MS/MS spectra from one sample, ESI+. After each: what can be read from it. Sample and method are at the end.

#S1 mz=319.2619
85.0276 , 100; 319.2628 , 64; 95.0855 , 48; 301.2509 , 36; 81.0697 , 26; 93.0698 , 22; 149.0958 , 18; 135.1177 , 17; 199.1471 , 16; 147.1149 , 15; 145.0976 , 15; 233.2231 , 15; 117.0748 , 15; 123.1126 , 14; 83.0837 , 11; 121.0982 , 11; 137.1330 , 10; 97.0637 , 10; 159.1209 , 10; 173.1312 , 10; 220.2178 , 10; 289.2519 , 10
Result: Ion formula C21H35O2+; adduct and structure open. Estimated probability 0.95. RT 7.0 min.
Assigned peaks: m/z 81.0697 C6H9+; m/z 85.0276 C4H5O2+; m/z 93.0698 C7H9+; m/z 95.0855 C7H11+; m/z 97.0637 C6H9O+; m/z 147.1149 C11H15+; m/z 149.0958 C10H13O+; m/z 173.1312 C13H17+; m/z 289.2519 C20H33O+; m/z 301.2509 C21H33O+; m/z 319.2628 C21H35O2+ (precursor)

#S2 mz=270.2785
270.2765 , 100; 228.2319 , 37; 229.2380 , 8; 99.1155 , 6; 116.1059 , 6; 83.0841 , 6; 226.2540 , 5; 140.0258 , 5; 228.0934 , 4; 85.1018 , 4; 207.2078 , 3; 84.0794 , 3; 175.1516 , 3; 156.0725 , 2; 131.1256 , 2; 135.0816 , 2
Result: Likely formula C17H35NO ([M+H]+, ion C17H36NO+). Estimated probability 0.92. RT 7.2 min.
Structure candidates for C17H35NO [M+H]+, most likely first: 0.16 N-propyltetradecanamide, CCCCCCCCCCCCCC(=O)NCCC; 0.03 N-(propan-2-yl)tetradecanamide, CCCCCCCCCCCCCC(=O)NC(C)C; 0.81 none of these
Assigned peaks: m/z 83.0841 C6H11+; m/z 84.0794 C5H10N+; m/z 85.1018 C6H13+; m/z 99.1155 C7H15+; m/z 116.1059 C6H14NO+; m/z 228.2319 C14H30NO+; m/z 270.2765 C17H36NO+ (precursor)

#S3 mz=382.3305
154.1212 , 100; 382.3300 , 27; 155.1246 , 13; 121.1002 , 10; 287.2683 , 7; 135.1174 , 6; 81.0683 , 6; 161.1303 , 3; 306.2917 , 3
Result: Ion formula C23H44NO3+; adduct and structure open. Estimated probability 1.00. RT 7.2 min.
Assigned peaks: m/z 81.0683 C6H9+; m/z 121.1002 C9H13+; m/z 154.1212 C9H16NO+; m/z 382.3300 C23H44NO3+ (precursor)

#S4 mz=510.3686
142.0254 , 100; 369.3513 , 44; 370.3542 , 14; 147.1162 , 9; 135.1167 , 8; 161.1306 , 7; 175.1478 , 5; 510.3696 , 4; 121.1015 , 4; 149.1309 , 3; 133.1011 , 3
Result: C29H52NO4P, [M+H]+: C(C)(CCCC(C)C)C1CCC2C3CC=C4CC(OP(=O)(O)OCCN)CCC4(C)C3CCC12C or an isomer (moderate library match). RT 7.0 min.
Assigned peaks: m/z 121.1015 C9H13+; m/z 133.1011 C10H13+; m/z 135.1167 C10H15+; m/z 142.0254 C2H9NO4P+; m/z 147.1162 C11H15+; m/z 149.1309 C11H17+; m/z 161.1306 C12H17+; m/z 175.1478 C13H19+; m/z 369.3513 C27H45+; m/z 510.3696 C29H53NO4P+ (precursor)

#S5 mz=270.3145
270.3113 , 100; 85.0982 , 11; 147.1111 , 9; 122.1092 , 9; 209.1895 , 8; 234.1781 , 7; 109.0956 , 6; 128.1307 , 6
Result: Unknown. RT 7.1 min.

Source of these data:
Source: Homo sapiens
MS platform: maXis
Study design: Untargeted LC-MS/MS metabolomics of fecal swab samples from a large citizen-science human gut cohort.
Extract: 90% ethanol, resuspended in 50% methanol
Clinical group: unhealthy (not otherwise specified)
Material: feces
Data set: AmericanGut3K dataset
Repository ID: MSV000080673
